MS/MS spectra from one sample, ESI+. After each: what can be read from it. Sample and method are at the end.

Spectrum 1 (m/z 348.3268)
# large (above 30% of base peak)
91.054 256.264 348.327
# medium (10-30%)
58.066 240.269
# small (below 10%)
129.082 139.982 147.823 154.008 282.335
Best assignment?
Composition C23H42NO+; not identified further. Class: Benzene and substituted derivatives. Confidence 1.00. Elutes at 382 s.
Assigned peaks: 58.066 C3H8N+ | 91.054 C7H7+ | 240.269 C16H34N+ (loss of C7H8O) | 256.264 C16H34NO+ (loss of C7H8) | 348.327 C23H42NO+ (precursor)

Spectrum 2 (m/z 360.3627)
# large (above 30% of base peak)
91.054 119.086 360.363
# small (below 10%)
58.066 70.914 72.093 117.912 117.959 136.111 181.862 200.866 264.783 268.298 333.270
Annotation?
Likely formula C25H46N ([M]+, ion C25H46N+). Class: Benzene and substituted derivatives. Confidence 0.92. Elutes at 437 s.
Chance of each structure for C25H46N [M]+: 49% (4-ethylphenyl)methyl-dimethyl-tetradecylazanium, CCCCCCCCCCCCCC[N+](C)(C)Cc1ccc(CC)cc1 | 13% Cetalkonium, CCCCCCCCCCCCCCCC[N+](C)(C)Cc1ccccc1 | 38% none of these
Assigned peaks: 58.066 C3H8N+ | 91.054 C7H7+ | 119.086 C9H11+ | 136.111 C9H14N+ | 360.363 C25H46N+ (precursor)

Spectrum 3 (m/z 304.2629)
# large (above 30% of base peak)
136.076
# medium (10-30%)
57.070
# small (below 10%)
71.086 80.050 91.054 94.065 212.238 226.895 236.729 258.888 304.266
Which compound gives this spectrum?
Composition C20H34NO+; not identified further. Confidence 0.99. Elutes at 438 s.
Assigned peaks: 57.070 C4H9+ | 71.086 C5H11+ | 80.050 C5H6N+ | 91.054 C7H7+ | 94.065 C6H8N+ | 136.076 C8H10NO+ (loss of C12H24) | 212.238 C14H30N+ (loss of C6H4O) | 304.266 C20H34NO+ (precursor)

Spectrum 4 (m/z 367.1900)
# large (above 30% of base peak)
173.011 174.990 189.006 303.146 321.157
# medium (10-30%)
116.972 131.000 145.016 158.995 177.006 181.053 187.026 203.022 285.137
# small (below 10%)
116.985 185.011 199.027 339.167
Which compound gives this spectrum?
Unknown. Elutes at 453 s.

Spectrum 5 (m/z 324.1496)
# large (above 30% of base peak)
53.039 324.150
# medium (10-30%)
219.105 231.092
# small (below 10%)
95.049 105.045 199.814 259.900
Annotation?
Likely formula C22H17N3 ([M+H]+, ion C22H18N3+). Confidence 0.95. Elutes at 466 s.
Chance of each structure for C22H17N3 [M+H]+: 45% N-phenyl-4-phenyldiazenylnaphthalen-1-amine, c1ccc(N=Nc2ccc(Nc3ccccc3)c3ccccc23)cc1 | 11% (2,5-diphenyl-1H-pyrrol-3-yl)-phenyldiazene, c1ccc(N=Nc2cc(-c3ccccc3)[nH]c2-c2ccccc2)cc1 | 4% N-(4-phenyldiazenylphenyl)naphthalen-2-amine, c1ccc(N=Nc2ccc(Nc3ccc4ccccc4c3)cc2)cc1 | 40% none of these
Assigned peaks: 53.039 C4H5+ | 105.045 C6H5N2+ | 219.105 C16H13N+• | 231.092 C16H11N2+ (loss of C6H7N) | 324.150 C22H18N3+ (precursor)

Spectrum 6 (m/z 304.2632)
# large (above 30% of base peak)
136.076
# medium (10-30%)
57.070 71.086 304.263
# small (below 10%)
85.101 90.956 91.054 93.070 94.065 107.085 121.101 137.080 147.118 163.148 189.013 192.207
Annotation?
Composition C20H34NO+; not identified further. Confidence 0.99. Elutes at 469 s.
Chance of each structure for C20H33NO [M+H]+: 10% N-(4-dodecylphenyl)acetamide, CCCCCCCCCCCCc1ccc(NC(C)=O)cc1 | 90% none of these
Assigned peaks: 57.070 C4H9+ | 71.086 C5H11+ | 85.101 C6H13+ | 91.054 C7H7+ | 94.065 C6H8N+ | 136.076 C8H10NO+ (loss of C12H24) | 304.263 C20H34NO+ (precursor)

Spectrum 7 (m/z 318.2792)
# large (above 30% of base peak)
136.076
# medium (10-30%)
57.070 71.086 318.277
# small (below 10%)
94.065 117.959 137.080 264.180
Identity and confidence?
Composition C21H36NO+; not identified further. Confidence 0.99. Elutes at 474 s.
Assigned peaks: 57.070 C4H9+ | 71.086 C5H11+ | 94.065 C6H8N+ | 136.076 C8H10NO+ (loss of C13H26) | 318.277 C21H36NO+ (precursor)

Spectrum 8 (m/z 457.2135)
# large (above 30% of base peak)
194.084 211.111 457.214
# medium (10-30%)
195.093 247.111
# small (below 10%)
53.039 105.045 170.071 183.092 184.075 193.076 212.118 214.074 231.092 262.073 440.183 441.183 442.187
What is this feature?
[M+H]+ of C29H24N6. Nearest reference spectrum Sudan Black B, CC1(C)Nc2cccc3c(N=Nc4ccc(N=Nc5ccccc5)c5ccccc45)ccc(c23)N1; the fit is partial, so an isomer is as likely. Elutes at 483 s.
Assigned peaks: 105.045 C6H5N2+ | 170.071 C10H8N3+ | 183.092 C12H11N2+ | 193.076 C13H9N2+ | 194.084 C13H10N2+• | 195.093 C13H11N2+ | 211.111 C13H13N3+• | 212.118 C13H14N3+ | 231.092 C16H11N2+ | 247.111 C16H13N3+• | 457.214 C29H25N6+ (precursor)

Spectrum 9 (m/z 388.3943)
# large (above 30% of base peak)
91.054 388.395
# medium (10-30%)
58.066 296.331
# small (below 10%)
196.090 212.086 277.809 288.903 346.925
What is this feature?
[M]+ of C27H50N: N-Benzyldimethylstearyl ammonium, CCCCCCCCCCCCCCCCCC[N+](C)(C)Cc1ccccc1, or an isomer much like it. Class: Benzene and substituted derivatives. Confidence 0.96. Elutes at 502 s.
Chance of each structure for C27H50N [M]+: 96% N-Benzyldimethylstearyl ammonium, CCCCCCCCCCCCCCCCCC[N+](C)(C)Cc1ccccc1 | 4% none of these
Assigned peaks: 58.066 C3H8N+ | 91.054 C7H7+ | 296.331 C20H42N+ (loss of C7H8) | 388.395 C27H50N+ (precursor)

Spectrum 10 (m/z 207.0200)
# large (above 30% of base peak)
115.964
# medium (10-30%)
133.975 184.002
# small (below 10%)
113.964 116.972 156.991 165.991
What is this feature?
Unassigned. Elutes at 538 s.

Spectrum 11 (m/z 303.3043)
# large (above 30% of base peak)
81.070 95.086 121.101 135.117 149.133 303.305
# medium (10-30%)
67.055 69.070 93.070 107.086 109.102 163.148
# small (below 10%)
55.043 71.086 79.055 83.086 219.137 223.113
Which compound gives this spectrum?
Composition C22H39+; not identified further. Possibly formed in the source. Confidence 0.98. Elutes at 545 s.
Assigned peaks: 67.055 C5H7+ | 69.070 C5H9+ | 71.086 C5H11+ | 79.055 C6H7+ | 81.070 C6H9+ | 83.086 C6H11+ | 93.070 C7H9+ | 95.086 C7H11+ | 107.086 C8H11+ (loss of C14H28) | 109.102 C8H13+ (loss of C14H26) | 121.101 C9H13+ (loss of C13H26) | 135.117 C10H15+ (loss of C12H24) | 149.133 C11H17+ (loss of C11H22) | 163.148 C12H19+ (loss of C10H20) | 303.305 C22H39+ (precursor)

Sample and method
Sample origin: Mus musculus
Acquired on: Q Exactive
Sex: female
Extract: methanol-water (1:1)
Method: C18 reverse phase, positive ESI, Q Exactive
Material: uterus
Data set: ABX 3D Mouse Plates 17-21
Tags: Antibiotics, mouse models
Accession: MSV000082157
